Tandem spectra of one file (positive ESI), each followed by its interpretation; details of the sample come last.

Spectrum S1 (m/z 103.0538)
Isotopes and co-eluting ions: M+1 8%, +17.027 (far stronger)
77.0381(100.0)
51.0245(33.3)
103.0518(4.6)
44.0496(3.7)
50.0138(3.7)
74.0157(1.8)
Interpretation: The ion is C8H7+. Confidence 0.99. RT 4.1 min.
Peaks:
77.0381 C6H5+ (C2H2 lost)

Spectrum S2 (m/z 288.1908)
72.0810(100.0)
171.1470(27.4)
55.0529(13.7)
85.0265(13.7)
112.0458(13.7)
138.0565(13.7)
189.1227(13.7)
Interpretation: C13H26N3O4+; most likely C13H25N3O4 as [M+H]+. No structure assigned. Confidence 0.94. RT 3.9 min.
Ranked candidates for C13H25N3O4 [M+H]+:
Val-Val-Ala, CC(NC(=O)C(NC(=O)C(N)C(C)C)C(C)C)C(=O)O 0.27
Val-Ala-Val, CC(NC(=O)C(N)C(C)C)C(=O)NC(C(=O)O)C(C)C 0.07
none of these 0.66
Peaks:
55.0529 C4H7+
72.0810 C4H10N+
189.1227 C8H17N2O3+ (C5H9NO lost)

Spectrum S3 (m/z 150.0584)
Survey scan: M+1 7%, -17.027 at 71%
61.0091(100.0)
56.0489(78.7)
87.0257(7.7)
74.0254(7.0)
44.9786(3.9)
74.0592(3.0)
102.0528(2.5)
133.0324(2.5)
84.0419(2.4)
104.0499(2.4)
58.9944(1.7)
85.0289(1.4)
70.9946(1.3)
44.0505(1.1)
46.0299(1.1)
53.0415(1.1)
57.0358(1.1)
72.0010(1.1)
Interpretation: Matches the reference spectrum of Methionine. Formula C5H11NO2S, ion [M+H]+, structure CSCCC(N)C(=O)O. Compound class: Organic acids and derivatives / Carboxylic acids and derivatives. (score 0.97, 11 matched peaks). RT 4.5 min.
Peaks:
56.0489 C3H6N+ (C2H6O2S lost)
58.9944 C2H3S+ (C3H9NO2 lost)
61.0091 C2H5S+ (C3H7NO2 lost)
74.0592 C3H8NO+ (C2H4OS lost)
85.0289 C4H5O2+ (CH7NS lost)
87.0257 C4H7S+ (CH5NO2 lost)
133.0324 C5H9O2S+ (NH3 lost)

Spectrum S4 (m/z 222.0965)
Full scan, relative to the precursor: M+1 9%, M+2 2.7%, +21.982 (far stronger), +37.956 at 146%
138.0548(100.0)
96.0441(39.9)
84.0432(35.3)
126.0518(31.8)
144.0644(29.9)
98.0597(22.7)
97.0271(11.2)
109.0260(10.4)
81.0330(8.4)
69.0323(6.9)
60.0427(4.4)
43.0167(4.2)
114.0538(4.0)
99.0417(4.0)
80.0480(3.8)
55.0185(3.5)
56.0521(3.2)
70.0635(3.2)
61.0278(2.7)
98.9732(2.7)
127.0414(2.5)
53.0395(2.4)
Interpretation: C8H16NO6+; most likely C8H15NO6 as [M+H]+. No structure assigned. Class: Organooxygen compounds. Confidence 1.00. RT 4.1 min.
Ranked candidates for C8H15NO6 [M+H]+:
N-acetylglucosamine, CC(=O)NC1C(O)OC(CO)C(O)C1O 0.38
N-Acetyl-D-Mannosamine, CC(=O)NC(C=O)C(O)C(O)C(O)CO 0.11
CC(=O)NC(C(=O)C(O)CO)C(O)CO 0.04
none of these 0.47
Peaks:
43.0167 C2H3O+
69.0323 C4H5O+
81.0330 C5H5O+
84.0432 C4H6NO+
96.0441 C5H6NO+
97.0271 C5H5O2+
98.0597 C5H8NO+
114.0538 C5H8NO2+
138.0548 C7H8NO2+ (CH8O4 lost)
144.0644 C6H10NO3+ (C2H6O3 lost)

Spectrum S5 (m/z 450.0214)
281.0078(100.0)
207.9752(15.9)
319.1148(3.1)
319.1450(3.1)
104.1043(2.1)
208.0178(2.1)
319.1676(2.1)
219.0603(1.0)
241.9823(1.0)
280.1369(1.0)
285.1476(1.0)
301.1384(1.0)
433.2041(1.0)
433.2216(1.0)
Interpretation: Unknown. RT 4.2 min.

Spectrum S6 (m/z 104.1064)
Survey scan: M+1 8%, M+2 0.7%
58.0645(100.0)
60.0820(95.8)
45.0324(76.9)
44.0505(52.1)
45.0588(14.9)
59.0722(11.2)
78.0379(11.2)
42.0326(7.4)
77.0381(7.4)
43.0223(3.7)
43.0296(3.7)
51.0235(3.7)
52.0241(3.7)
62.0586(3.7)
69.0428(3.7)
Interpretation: [M]+, C5H14NO, C[N+](C)(C)CCO, Choline [level 2]. Class: Organic nitrogen compounds / Organonitrogen compounds. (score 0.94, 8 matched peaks). RT 4.1 min.
Peaks:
42.0326 C2H4N+ (C3H10O lost)
44.0505 C2H6N+ (C3H8O lost)
45.0324 C2H5O+ (C3H9N lost)
58.0645 C3H8N+ dimethyliminium
60.0820 C3H10N+ protonated trimethylamine

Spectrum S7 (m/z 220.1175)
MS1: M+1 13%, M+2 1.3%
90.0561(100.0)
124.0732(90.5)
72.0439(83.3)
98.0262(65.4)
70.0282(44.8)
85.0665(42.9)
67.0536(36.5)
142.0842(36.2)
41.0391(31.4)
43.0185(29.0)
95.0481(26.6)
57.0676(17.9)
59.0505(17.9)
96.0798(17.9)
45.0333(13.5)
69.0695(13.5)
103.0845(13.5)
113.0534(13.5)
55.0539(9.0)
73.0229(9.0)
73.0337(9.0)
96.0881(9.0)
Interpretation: C9H17NO5, seen as [M+H]+. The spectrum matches pantothenic acid, CC(C)(CO)C(O)C(=O)NCCC(=O)O (MSI level 2). Class: Organic oxygen compounds > Organooxygen compounds. RT 4.4 min.
Peaks:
41.0391 C3H5+
43.0185 C2H3O+
45.0333 C2H5O+
55.0539 C4H7+
67.0536 C5H7+
69.0695 C5H9+
70.0282 C3H4NO+
72.0439 C3H6NO+
90.0561 C3H8NO2+
95.0481 C6H7O+
96.0798 C6H10N+

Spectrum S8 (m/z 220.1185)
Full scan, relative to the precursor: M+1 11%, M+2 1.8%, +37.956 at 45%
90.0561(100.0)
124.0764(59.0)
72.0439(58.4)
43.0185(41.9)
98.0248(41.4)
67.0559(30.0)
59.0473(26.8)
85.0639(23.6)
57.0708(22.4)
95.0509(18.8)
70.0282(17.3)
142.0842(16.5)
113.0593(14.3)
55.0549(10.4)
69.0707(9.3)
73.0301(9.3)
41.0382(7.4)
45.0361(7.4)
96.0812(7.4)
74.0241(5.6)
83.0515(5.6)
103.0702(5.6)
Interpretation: C9H17NO5, seen as [M+H]+. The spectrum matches pantothenic acid, CC(C)(CO)C(O)C(=O)NCCC(=O)O (MSI level 2). Class: Organic oxygen compounds > Organooxygen compounds. RT 4.4 min.
Peaks:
41.0382 C3H5+
43.0185 C2H3O+
55.0549 C4H7+
57.0708 C4H9+
69.0707 C5H9+
70.0282 C3H4NO+
72.0439 C3H6NO+
74.0241 C2H4NO2+
85.0639 C5H9O+
90.0561 C3H8NO2+
96.0812 C6H10N+
98.0248 C4H4NO2+
113.0593 C6H9O2+
124.0764 C7H10NO+ (C2H8O4 lost)

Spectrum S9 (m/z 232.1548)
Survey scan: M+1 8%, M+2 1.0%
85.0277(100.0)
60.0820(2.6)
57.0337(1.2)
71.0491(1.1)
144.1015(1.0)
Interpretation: The ion is C11H22NO4+. Class: Fatty Acyls. Confidence 1.00. RT 4.1 min.
Peaks:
85.0277 C4H5O2+

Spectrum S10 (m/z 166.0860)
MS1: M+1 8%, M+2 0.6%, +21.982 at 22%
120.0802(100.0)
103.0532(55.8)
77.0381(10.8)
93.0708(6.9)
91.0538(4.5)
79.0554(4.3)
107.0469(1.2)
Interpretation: Level 2: Phenylalanine | C9H11NO2 | [M+H]+ | NC(Cc1ccccc1)C(=O)O. (Carboxylic acids and derivatives). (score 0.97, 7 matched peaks). RT 4.1 min.
Peaks:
77.0381 C6H5+ phenyl
79.0554 C6H7+ (*c1ccccc1)
91.0538 C7H7+ benzyl/tropylium
93.0708 C7H9+ (*Cc1ccccc1)
103.0532 C8H7+ (CH5NO2 lost)
120.0802 C8H10N+ phenylalanine immonium

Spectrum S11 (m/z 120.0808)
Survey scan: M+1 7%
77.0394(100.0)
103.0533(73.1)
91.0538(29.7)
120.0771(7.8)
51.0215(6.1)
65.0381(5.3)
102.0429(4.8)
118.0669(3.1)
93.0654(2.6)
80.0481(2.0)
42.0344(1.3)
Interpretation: The ion is C8H10N+. Confidence 1.00. RT 4.1 min.
Peaks:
51.0215 C4H3+ (C4H7N lost)
65.0381 C5H5+ (C3H5N lost)
77.0394 C6H5+ (C2H5N lost)
91.0538 C7H7+ (CH3N lost)
103.0533 C8H7+ (NH3 lost)

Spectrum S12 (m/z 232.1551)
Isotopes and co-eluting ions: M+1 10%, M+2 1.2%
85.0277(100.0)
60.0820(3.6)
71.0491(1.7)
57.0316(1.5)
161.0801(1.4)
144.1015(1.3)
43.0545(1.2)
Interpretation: The ion is C11H22NO4+. Class: Fatty Acyls. Confidence 1.00. RT 4.1 min.
Peaks:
85.0277 C4H5O2+

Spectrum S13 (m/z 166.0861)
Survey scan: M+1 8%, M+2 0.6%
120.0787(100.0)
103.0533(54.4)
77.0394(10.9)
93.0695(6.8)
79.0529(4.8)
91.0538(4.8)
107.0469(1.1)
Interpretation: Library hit: Phenylalanine; C9H11NO2; [M+H]+; NC(Cc1ccccc1)C(=O)O. (Organic acids and derivatives / Carboxylic acids and derivatives). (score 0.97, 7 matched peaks). RT 4.1 min.
Peaks:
77.0394 C6H5+ phenyl
79.0529 C6H7+ (*c1ccccc1)
91.0538 C7H7+ benzyl/tropylium
93.0695 C7H9+ (*Cc1ccccc1)
103.0533 C8H7+ (CH5NO2 lost)

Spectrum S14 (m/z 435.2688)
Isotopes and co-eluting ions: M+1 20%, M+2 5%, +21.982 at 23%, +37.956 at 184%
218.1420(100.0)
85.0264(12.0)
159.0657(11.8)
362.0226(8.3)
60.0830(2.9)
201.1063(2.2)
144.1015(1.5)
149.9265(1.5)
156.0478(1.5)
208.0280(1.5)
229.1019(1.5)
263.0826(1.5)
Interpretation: The ion is C20H39N2O8+. Class: Fatty Acyls. Confidence 0.98. RT 4.5 min.
Ranked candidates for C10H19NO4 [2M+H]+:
Propionylcarnitine, CCC(=O)OC(CC(=O)[O-])C[N+](C)(C)C 0.30
none of these 0.70
Peaks:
159.0657 C7H11O4+

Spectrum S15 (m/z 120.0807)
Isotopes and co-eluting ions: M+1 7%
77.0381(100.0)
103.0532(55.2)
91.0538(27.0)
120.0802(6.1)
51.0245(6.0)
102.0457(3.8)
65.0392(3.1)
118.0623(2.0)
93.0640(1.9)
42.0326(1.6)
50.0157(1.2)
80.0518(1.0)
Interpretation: The ion is C8H10N+. Confidence 1.00. RT 4.1 min.
Peaks:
77.0381 C6H5+ (C2H5N lost)
91.0538 C7H7+ (CH3N lost)
103.0532 C8H7+ (NH3 lost)
120.0802 C8H10N+ precursor

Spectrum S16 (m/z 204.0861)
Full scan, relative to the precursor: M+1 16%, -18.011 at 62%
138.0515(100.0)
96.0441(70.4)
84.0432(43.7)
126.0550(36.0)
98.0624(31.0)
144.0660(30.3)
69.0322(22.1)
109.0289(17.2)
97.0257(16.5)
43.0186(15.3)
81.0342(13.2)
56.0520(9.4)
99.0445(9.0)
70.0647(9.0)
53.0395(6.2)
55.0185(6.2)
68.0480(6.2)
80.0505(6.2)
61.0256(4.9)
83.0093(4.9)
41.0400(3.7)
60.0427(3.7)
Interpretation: N-acetylglucosamine, C8H15NO6, [M+H-H2O]+, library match (level 2). SMILES N(=C(C)O)C1C(O)OC(CO)C(O)C1O Alternative with the same formula: N-Acetyl-D-Mannosamine (CC(O)=NC(C=O)C(O)C(O)C(O)CO). (Organic oxygen compounds / Organooxygen compounds). RT 4.5 min.
Peaks:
43.0186 C2H3O+
53.0395 C4H5+
55.0185 C3H3O+
68.0480 C4H6N+
69.0322 C4H5O+
70.0647 C4H8N+
80.0505 C5H6N+
81.0342 C5H5O+
84.0432 C4H6NO+
96.0441 C5H6NO+
99.0445 C5H7O2+
109.0289 C6H5O2+ (C2H9NO3 lost)
126.0550 C6H8NO2+ (C2H6O3 lost)
144.0660 C6H10NO3+ (C2H4O2 lost)

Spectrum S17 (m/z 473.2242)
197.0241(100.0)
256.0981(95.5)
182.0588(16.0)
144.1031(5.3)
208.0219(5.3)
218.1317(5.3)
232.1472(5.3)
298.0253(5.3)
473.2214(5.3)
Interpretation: The ion is C20H38KN2O8+. This ion alone may not settle the call. Confidence 0.96. RT 4.5 min.
Peaks:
218.1317 C12H21KN+
232.1472 C13H23KN+
256.0981 C15H14NO3+
473.2214 C20H38KN2O8+ precursor

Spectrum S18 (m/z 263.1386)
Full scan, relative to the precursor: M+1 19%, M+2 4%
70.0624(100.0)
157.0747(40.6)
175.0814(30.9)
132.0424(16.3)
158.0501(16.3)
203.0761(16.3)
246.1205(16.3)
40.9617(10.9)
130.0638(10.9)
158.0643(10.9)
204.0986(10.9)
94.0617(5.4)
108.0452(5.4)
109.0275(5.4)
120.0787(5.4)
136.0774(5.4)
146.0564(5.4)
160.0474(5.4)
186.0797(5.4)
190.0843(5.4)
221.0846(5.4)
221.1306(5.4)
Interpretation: No annotation. RT 4.1 min.

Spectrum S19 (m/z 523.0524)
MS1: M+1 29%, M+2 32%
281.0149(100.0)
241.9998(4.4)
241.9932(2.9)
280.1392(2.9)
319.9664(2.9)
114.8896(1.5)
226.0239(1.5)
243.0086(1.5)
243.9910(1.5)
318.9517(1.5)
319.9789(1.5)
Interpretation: Not annotated. RT 4.2 min.

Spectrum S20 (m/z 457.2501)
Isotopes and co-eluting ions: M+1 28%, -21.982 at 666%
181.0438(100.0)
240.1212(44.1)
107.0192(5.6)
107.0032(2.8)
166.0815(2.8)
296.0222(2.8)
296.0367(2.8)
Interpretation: The ion is C20H38N2NaO8+. This ion alone may not settle the call. Confidence 0.96. RT 4.5 min.
Peaks:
181.0438 C4H9N2O6+

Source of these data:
Organism: Homo sapiens
Instrument: ABI Sciex 6600 TripleTOF
This injection: material: Cultured cells; genotype: wild type; strain: PLC/PRF/5 (PLC) hepatocellular carcinoma cell line; chromatography: HILIC; ACQUITY UPLC BEH Amide (100 x 2.1mm,1.7um)
Dataset: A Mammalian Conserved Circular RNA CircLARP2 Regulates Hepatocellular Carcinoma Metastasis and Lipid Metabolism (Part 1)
